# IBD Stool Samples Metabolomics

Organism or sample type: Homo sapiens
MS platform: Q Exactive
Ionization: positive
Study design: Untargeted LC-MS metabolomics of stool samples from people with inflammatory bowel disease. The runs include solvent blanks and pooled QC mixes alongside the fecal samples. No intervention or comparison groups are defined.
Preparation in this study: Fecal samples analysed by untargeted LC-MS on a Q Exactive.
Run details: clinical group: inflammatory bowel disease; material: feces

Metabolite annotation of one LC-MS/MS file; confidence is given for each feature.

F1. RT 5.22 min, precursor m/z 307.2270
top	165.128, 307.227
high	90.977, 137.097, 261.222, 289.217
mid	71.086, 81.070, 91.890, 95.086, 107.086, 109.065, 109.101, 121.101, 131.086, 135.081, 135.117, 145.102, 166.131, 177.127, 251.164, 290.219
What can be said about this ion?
Composition C19H31O3+; not identified further. Estimated probability 0.99.
Peak formulas, by exact mass: 307.227 C19H31O3+ precursor | 289.217 C19H29O2+ loss of H2O | 261.222 C18H29O+ loss of CH2O2 | 251.164 C15H23O3+ loss of C4H8 | 177.127 C12H17O+ loss of C7H14O2 | 165.128 C11H17O+ loss of C8H14O2 | 145.102 C11H13+ loss of C8H18O3 | 137.097 C9H13O+ loss of C10H18O2 | 135.117 C10H15+ loss of C9H16O3 | 135.081 C9H11O+ loss of C10H20O2 | 131.086 C10H11+ loss of C9H20O3 | 121.101 C9H13+ loss of C10H18O3 | 109.101 C8H13+ loss of C11H18O3 | 109.065 C7H9O+ loss of C12H22O2 | 107.086 C8H11+ | 95.086 C7H11+ | 81.070 C6H9+ | 71.086 C5H11+

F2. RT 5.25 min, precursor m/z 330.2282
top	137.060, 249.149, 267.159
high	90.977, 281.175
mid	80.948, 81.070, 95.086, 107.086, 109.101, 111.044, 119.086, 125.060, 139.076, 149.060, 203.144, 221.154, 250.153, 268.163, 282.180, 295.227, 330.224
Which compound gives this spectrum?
C17H32NO5+; most likely C17H28O5 as [M+NH4]+. No structure assigned. Estimated probability 0.95.
Chance of each structure for C17H28O5 [M+NH4]+: methyl 9-(2-methoxy-3,4-dimethyl-5-oxofuran-2-yl)nonanoate, COC(=O)CCCCCCCCC1(OC)OC(=O)C(C)=C1C 44% | dimethyl 2-(2-oxocyclododecyl)propanedioate, COC(=O)C(C(=O)OC)C1CCCCCCCCCCC1=O 8% | something else 48%
Peak formulas, by exact mass: 281.175 C16H25O4+ loss of CH7NO | 267.159 C15H23O4+ loss of C2H9NO | 249.149 C15H21O3+ loss of C2H11NO2 | 221.154 C14H21O2+ loss of C3H11NO3 | 203.144 C14H19O+ loss of C3H13NO4 | 149.060 C9H9O2+ loss of C8H23NO3 | 139.076 C8H11O2+ loss of C9H21NO3 | 137.060 C8H9O2+ loss of C9H23NO3 | 125.060 C7H9O2+ | 119.086 C9H11+ | 111.044 C6H7O2+ | 109.101 C8H13+ | 107.086 C8H11+ | 95.086 C7H11+ | 81.070 C6H9+

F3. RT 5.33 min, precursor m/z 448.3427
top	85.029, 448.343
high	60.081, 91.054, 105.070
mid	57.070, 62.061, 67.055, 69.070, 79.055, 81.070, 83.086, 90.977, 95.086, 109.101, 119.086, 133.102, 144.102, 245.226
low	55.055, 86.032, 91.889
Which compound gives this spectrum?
C27H45NO4, [M+H]+: CAR 20:4 or an isomer (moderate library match). (acylcarnitine).
Peak formulas, by exact mass: 448.343 C27H46NO4+ precursor | 144.102 C7H14NO2+ | 133.102 C10H13+ | 119.086 C9H11+ | 109.101 C8H13+ | 105.070 C8H9+ | 95.086 C7H11+ | 91.054 C7H7+ | 85.029 C4H5O2+ | 83.086 C6H11+ | 81.070 C6H9+ | 79.055 C6H7+ | 69.070 C5H9+ | 67.055 C5H7+ | 60.081 C3H10N+ | 57.070 C4H9+ | 55.055 C4H7+

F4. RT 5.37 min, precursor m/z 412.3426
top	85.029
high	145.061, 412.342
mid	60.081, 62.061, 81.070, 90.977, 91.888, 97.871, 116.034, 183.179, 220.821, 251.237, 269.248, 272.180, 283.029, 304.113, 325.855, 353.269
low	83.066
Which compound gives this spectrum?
[M+H]+ of CAR 17:1, C24H45NO4 (rule-based lipid annotation).
Peak formulas, by exact mass: 412.342 C24H46NO4+ precursor | 353.269 C21H37O4+ loss of C3H9N | 269.248 C17H33O2+ loss of C7H13NO2 | 251.237 C17H31O+ loss of C7H15NO3 | 116.034 C4H6NO3+ | 85.029 C4H5O2+ | 81.070 C6H9+ | 62.061 C2H8NO+ | 60.081 C3H10N+

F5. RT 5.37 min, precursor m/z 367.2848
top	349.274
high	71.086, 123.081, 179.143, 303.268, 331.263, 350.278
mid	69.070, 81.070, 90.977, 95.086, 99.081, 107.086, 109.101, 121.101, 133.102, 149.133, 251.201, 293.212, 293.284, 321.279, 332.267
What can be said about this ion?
Composition C22H39O4+; not identified further. Estimated probability 0.99.
Peak formulas, by exact mass: 349.274 C22H37O3+ loss of H2O | 331.263 C22H35O2+ loss of 2 H2O | 321.279 C21H37O2+ loss of CH2O2 | 303.268 C21H35O+ loss of CH2O2 + H2O | 293.284 C20H37O+ loss of C2H2O3 | 293.212 C18H29O3+ loss of C4H10O | 251.201 C16H27O2+ loss of C6H12O2 | 179.143 C12H19O+ loss of C10H20O3 | 149.133 C11H17+ | 133.102 C10H13+ | 123.081 C8H11O+ | 121.101 C9H13+ | 109.101 C8H13+ | 107.086 C8H11+ | 99.081 C6H11O+ | 95.086 C7H11+ | 81.070 C6H9+ | 71.086 C5H11+ | 69.070 C5H9+

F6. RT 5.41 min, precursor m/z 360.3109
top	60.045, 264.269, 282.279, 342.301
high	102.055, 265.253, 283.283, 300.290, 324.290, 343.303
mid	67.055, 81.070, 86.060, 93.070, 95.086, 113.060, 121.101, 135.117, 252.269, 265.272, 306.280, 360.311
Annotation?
Cer 20:0;O3, C20H41NO4, [M+H]+ (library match). (ceramide).
Peak formulas, by exact mass: 360.311 C20H42NO4+ precursor | 342.301 C20H40NO3+ loss of H2O | 324.290 C20H38NO2+ loss of 2 H2O | 306.280 C20H36NO+ loss of 3 H2O | 300.290 C18H38NO2+ loss of C2H4O2 | 282.279 C18H36NO+ loss of C2H6O3 | 265.253 C18H33O+ loss of C2H9NO3 | 264.269 C18H34N+ loss of C2H8O4 | 252.269 C17H34N+ loss of C3H8O4 | 135.117 C10H15+ | 121.101 C9H13+ | 102.055 C4H8NO2+ | 95.086 C7H11+ | 93.070 C7H9+ | 86.060 C4H8NO+ | 81.070 C6H9+ | 67.055 C5H7+ | 60.045 C2H6NO+

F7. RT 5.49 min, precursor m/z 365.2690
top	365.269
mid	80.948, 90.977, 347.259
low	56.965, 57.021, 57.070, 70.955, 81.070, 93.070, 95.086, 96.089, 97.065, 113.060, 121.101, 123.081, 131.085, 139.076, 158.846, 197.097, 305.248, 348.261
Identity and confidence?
Composition C22H37O4+; not identified further. Estimated probability 0.96.
Chance of each structure for C22H36O4 [M+H]+: CC(=O)OCCC(C)CCC1(C)C(C)CCC2(C)C(C(=O)O)=CCCC21 10% | CCCCC(C)(O)CC=CC1C=CC(=O)C1CCCCCCC(=O)OC 5% | something else 85%
Peak formulas, by exact mass: 365.269 C22H37O4+ precursor | 347.259 C22H35O3+ loss of H2O | 305.248 C20H33O2+ loss of C2H4O2 | 197.097 C14H13O+ loss of C8H24O3 | 139.076 C8H11O2+ | 131.085 C10H11+ | 123.081 C8H11O+ | 121.101 C9H13+ | 113.060 C6H9O2+ | 97.065 C6H9O+ | 95.086 C7H11+ | 93.070 C7H9+ | 81.070 C6H9+ | 57.070 C4H9+

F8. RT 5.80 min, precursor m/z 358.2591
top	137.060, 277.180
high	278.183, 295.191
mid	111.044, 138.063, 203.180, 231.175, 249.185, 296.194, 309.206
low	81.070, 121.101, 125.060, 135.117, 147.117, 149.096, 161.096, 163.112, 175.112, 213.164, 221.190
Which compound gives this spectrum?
C19H36NO5+; most likely C19H32O5 as [M+NH4]+. No structure assigned. Estimated probability 0.99.
Chance of each structure for C19H32O5 [M+NH4]+: COC(=O)CCCCCCCCCCC1(OC)OC(=O)C(C)=C1C 38% | something else 62%
Peak formulas, by exact mass: 309.206 C18H29O4+ loss of CH7NO | 295.191 C17H27O4+ loss of C2H9NO | 277.180 C17H25O3+ loss of C2H11NO2 | 249.185 C16H25O2+ loss of C3H11NO3 | 231.175 C16H23O+ loss of C3H13NO4 | 137.060 C8H9O2+ | 111.044 C6H7O2+

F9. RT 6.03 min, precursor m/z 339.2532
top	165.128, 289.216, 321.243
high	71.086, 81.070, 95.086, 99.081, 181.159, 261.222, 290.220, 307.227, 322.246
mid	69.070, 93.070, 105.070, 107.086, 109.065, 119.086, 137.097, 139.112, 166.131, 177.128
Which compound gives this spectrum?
C20H35O4+; most likely C20H34O4 as [M+H]+. No structure assigned. Estimated probability 0.97.
Peak formulas, by exact mass: 321.243 C20H33O3+ loss of H2O | 307.227 C19H31O3+ loss of CH4O | 289.216 C19H29O2+ loss of CH6O2 | 261.222 C18H29O+ loss of C2H6O3 | 181.159 C12H21O+ loss of C8H14O3 | 177.128 C12H17O+ loss of C8H18O3 | 165.128 C11H17O+ loss of C9H18O3 | 139.112 C9H15O+ | 137.097 C9H13O+ | 119.086 C9H11+ | 109.065 C7H9O+ | 107.086 C8H11+ | 105.070 C8H9+ | 99.081 C6H11O+ | 95.086 C7H11+ | 93.070 C7H9+ | 81.070 C6H9+ | 71.086 C5H11+ | 69.070 C5H9+

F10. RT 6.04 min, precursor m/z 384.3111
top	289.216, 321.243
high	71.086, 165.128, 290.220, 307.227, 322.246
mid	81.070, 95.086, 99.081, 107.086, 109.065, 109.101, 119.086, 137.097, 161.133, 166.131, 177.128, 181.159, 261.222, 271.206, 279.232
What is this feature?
C22H42NO4+; most likely C22H38O4 as [M+NH4]+. No structure assigned. Estimated probability 0.95.
Peak formulas, by exact mass: 321.243 C20H33O3+ loss of C2H9NO | 307.227 C19H31O3+ loss of C3H11NO | 289.216 C19H29O2+ loss of C3H13NO2 | 279.232 C18H31O2+ loss of C4H11NO2 | 271.206 C19H27O+ loss of C3H15NO3 | 181.159 C12H21O+ | 177.128 C12H17O+ | 165.128 C11H17O+ | 161.133 C12H17+ | 137.097 C9H13O+ | 119.086 C9H11+ | 109.101 C8H13+ | 109.065 C7H9O+ | 107.086 C8H11+ | 99.081 C6H11O+ | 95.086 C7H11+ | 81.070 C6H9+ | 71.086 C5H11+

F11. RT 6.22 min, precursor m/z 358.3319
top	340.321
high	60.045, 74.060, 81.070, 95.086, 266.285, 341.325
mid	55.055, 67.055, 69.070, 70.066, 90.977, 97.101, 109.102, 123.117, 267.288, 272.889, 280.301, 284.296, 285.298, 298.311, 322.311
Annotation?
[M+H]+ of Cer 21:0;O2, C21H43NO3. Estimated probability 0.92.
Peak formulas, by exact mass: 340.321 C21H42NO2+ loss of H2O | 322.311 C21H40NO+ loss of 2 H2O | 298.311 C19H40NO+ loss of C2H4O2 | 284.296 C18H38NO+ loss of C3H6O2 | 280.301 C19H38N+ loss of C2H6O3 | 266.285 C18H36N+ loss of C3H8O3 | 123.117 C9H15+ | 109.102 C8H13+ | 97.101 C7H13+ | 95.086 C7H11+ | 81.070 C6H9+ | 74.060 C3H8NO+ | 70.066 C4H8N+ | 69.070 C5H9+ | 67.055 C5H7+ | 60.045 C2H6NO+ | 55.055 C4H7+

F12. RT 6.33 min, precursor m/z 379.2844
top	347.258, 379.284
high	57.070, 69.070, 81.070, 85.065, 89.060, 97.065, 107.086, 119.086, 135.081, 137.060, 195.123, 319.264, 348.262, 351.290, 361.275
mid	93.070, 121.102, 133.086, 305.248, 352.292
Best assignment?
Composition C23H39O4+; not identified further. Estimated probability 0.99.
Peak formulas, by exact mass: 379.284 C23H39O4+ precursor | 361.275 C23H37O3+ loss of H2O | 351.290 C22H39O3+ loss of CO | 347.258 C22H35O3+ loss of CH4O | 319.264 C21H35O2+ loss of C2H4O2 | 305.248 C20H33O2+ loss of C3H6O2 | 137.060 C8H9O2+ | 135.081 C9H11O+ | 121.102 C9H13+ | 119.086 C9H11+ | 107.086 C8H11+ | 97.065 C6H9O+ | 93.070 C7H9+ | 85.065 C5H9O+ | 81.070 C6H9+ | 69.070 C5H9+ | 57.070 C4H9+

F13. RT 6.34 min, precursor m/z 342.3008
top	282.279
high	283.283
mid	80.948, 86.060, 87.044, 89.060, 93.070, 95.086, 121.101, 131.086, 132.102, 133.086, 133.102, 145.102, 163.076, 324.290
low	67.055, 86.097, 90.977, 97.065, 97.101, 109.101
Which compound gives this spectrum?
C20H40NO3+; most likely C20H39NO3 as [M+H]+. No structure assigned. Estimated probability 0.92.
Peak formulas, by exact mass: 324.290 C20H38NO2+ loss of H2O | 282.279 C18H36NO+ loss of C2H4O2 | 145.102 C11H13+ loss of C9H27NO3 | 133.102 C10H13+ | 132.102 C6H14NO2+ | 131.086 C10H11+ | 121.101 C9H13+ | 95.086 C7H11+ | 93.070 C7H9+ | 87.044 C4H7O2+ | 86.060 C4H8NO+

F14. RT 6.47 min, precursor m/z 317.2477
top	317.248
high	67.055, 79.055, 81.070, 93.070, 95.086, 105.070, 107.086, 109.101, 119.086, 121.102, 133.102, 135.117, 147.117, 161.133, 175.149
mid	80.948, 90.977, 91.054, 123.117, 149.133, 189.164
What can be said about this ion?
Composition C21H33O2+; not identified further. Estimated probability 1.00.
Peak formulas, by exact mass: 317.248 C21H33O2+ precursor | 189.164 C14H21+ loss of C7H12O2 | 175.149 C13H19+ loss of C8H14O2 | 161.133 C12H17+ loss of C9H16O2 | 149.133 C11H17+ loss of C10H16O2 | 147.117 C11H15+ loss of C10H18O2 | 135.117 C10H15+ loss of C11H18O2 | 133.102 C10H13+ loss of C11H20O2 | 123.117 C9H15+ loss of C12H18O2 | 121.102 C9H13+ loss of C12H20O2 | 119.086 C9H11+ loss of C12H22O2 | 109.101 C8H13+ | 107.086 C8H11+ | 105.070 C8H9+ | 95.086 C7H11+ | 93.070 C7H9+ | 91.054 C7H7+ | 81.070 C6H9+ | 79.055 C6H7+ | 67.055 C5H7+

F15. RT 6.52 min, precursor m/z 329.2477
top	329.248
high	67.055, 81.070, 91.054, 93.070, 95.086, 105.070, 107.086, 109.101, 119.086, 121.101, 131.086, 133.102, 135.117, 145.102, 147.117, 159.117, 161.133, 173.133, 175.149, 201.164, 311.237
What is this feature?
Composition C22H33O2+; not identified further. Class: Fatty Acyls. Estimated probability 1.00.
Peak formulas, by exact mass: 329.248 C22H33O2+ precursor | 311.237 C22H31O+ loss of H2O | 201.164 C15H21+ loss of C7H12O2 | 175.149 C13H19+ loss of C9H14O2 | 173.133 C13H17+ loss of C9H16O2 | 161.133 C12H17+ loss of C10H16O2 | 159.117 C12H15+ loss of C10H18O2 | 147.117 C11H15+ loss of C11H18O2 | 145.102 C11H13+ loss of C11H20O2 | 135.117 C10H15+ loss of C12H18O2 | 133.102 C10H13+ loss of C12H20O2 | 131.086 C10H11+ loss of C12H22O2 | 121.101 C9H13+ | 119.086 C9H11+ | 109.101 C8H13+ | 107.086 C8H11+ | 105.070 C8H9+ | 95.086 C7H11+ | 93.070 C7H9+ | 91.054 C7H7+ | 81.070 C6H9+ | 67.055 C5H7+

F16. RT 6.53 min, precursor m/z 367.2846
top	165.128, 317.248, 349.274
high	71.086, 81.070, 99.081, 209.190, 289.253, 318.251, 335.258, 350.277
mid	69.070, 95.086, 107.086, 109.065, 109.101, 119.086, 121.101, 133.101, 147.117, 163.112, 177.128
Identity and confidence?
Composition C22H39O4+; not identified further. Estimated probability 0.99.
Peak formulas, by exact mass: 349.274 C22H37O3+ loss of H2O | 335.258 C21H35O3+ loss of CH4O | 317.248 C21H33O2+ loss of CH6O2 | 289.253 C20H33O+ loss of C2H6O3 | 209.190 C14H25O+ loss of C8H14O3 | 177.128 C12H17O+ loss of C10H22O3 | 165.128 C11H17O+ | 163.112 C11H15O+ | 147.117 C11H15+ | 133.101 C10H13+ | 121.101 C9H13+ | 119.086 C9H11+ | 109.101 C8H13+ | 109.065 C7H9O+ | 107.086 C8H11+ | 99.081 C6H11O+ | 95.086 C7H11+ | 81.070 C6H9+ | 71.086 C5H11+ | 69.070 C5H9+

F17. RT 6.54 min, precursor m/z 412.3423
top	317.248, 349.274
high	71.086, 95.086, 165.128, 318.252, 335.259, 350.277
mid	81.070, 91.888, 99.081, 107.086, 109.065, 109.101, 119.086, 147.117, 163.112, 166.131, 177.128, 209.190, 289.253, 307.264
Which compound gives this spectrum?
C24H46NO4+; most likely C24H42O4 as [M+NH4]+. No structure assigned. Estimated probability 0.95.
Peak formulas, by exact mass: 349.274 C22H37O3+ loss of C2H9NO | 335.259 C21H35O3+ loss of C3H11NO | 317.248 C21H33O2+ loss of C3H13NO2 | 307.264 C20H35O2+ loss of C4H11NO2 | 209.190 C14H25O+ | 177.128 C12H17O+ | 165.128 C11H17O+ | 163.112 C11H15O+ | 147.117 C11H15+ | 119.086 C9H11+ | 109.101 C8H13+ | 109.065 C7H9O+ | 107.086 C8H11+ | 99.081 C6H11O+ | 95.086 C7H11+ | 81.070 C6H9+ | 71.086 C5H11+

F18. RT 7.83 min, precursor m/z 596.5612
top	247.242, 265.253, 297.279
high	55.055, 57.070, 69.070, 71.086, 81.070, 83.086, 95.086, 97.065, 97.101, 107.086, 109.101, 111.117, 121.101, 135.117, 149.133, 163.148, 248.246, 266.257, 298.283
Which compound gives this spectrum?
C37H74NO4+; most likely C37H70O4 as [M+NH4]+. No structure assigned. Class: Fatty Acyls. Estimated probability 0.99.
Peak formulas, by exact mass: 297.279 C19H37O2+ | 265.253 C18H33O+ | 247.242 C18H31+ | 163.148 C12H19+ | 149.133 C11H17+ | 135.117 C10H15+ | 121.101 C9H13+ | 111.117 C8H15+ | 109.101 C8H13+ | 107.086 C8H11+ | 97.101 C7H13+ | 97.065 C6H9O+ | 95.086 C7H11+ | 83.086 C6H11+ | 81.070 C6H9+ | 71.086 C5H11+ | 69.070 C5H9+ | 57.070 C4H9+ | 55.055 C4H7+

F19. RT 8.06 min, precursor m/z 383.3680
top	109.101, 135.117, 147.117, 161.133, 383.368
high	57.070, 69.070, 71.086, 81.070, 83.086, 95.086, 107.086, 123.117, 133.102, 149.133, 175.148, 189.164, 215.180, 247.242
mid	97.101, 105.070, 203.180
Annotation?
Composition C28H47+; not identified further. Class: Steroids and steroid derivatives. Estimated probability 1.00.
Chance of each structure: Campesterol, CC(C)C(C)CCC(C)C1CCC2C3CC=C4CC(O)CCC4(C)C3CCC12C as [M+H-H2O]+ 26% | 6alpha-hydroxycampestanol, CC(C)C(C)CCC(C)C1CCC2C3CC(O)C4CC(O)CCC4(C)C3CCC12C as [M+H-2H2O]+ 4% | something else 70%
Peak formulas, by exact mass: 383.368 C28H47+ precursor | 247.242 C18H31+ loss of C10H16 | 215.180 C16H23+ loss of C12H24 | 203.180 C15H23+ loss of C13H24 | 189.164 C14H21+ loss of C14H26 | 175.148 C13H19+ | 161.133 C12H17+ | 149.133 C11H17+ | 147.117 C11H15+ | 135.117 C10H15+ | 133.102 C10H13+ | 123.117 C9H15+ | 109.101 C8H13+ | 107.086 C8H11+ | 105.070 C8H9+ | 97.101 C7H13+ | 95.086 C7H11+ | 83.086 C6H11+ | 81.070 C6H9+ | 71.086 C5H11+ | 69.070 C5H9+ | 57.070 C4H9+
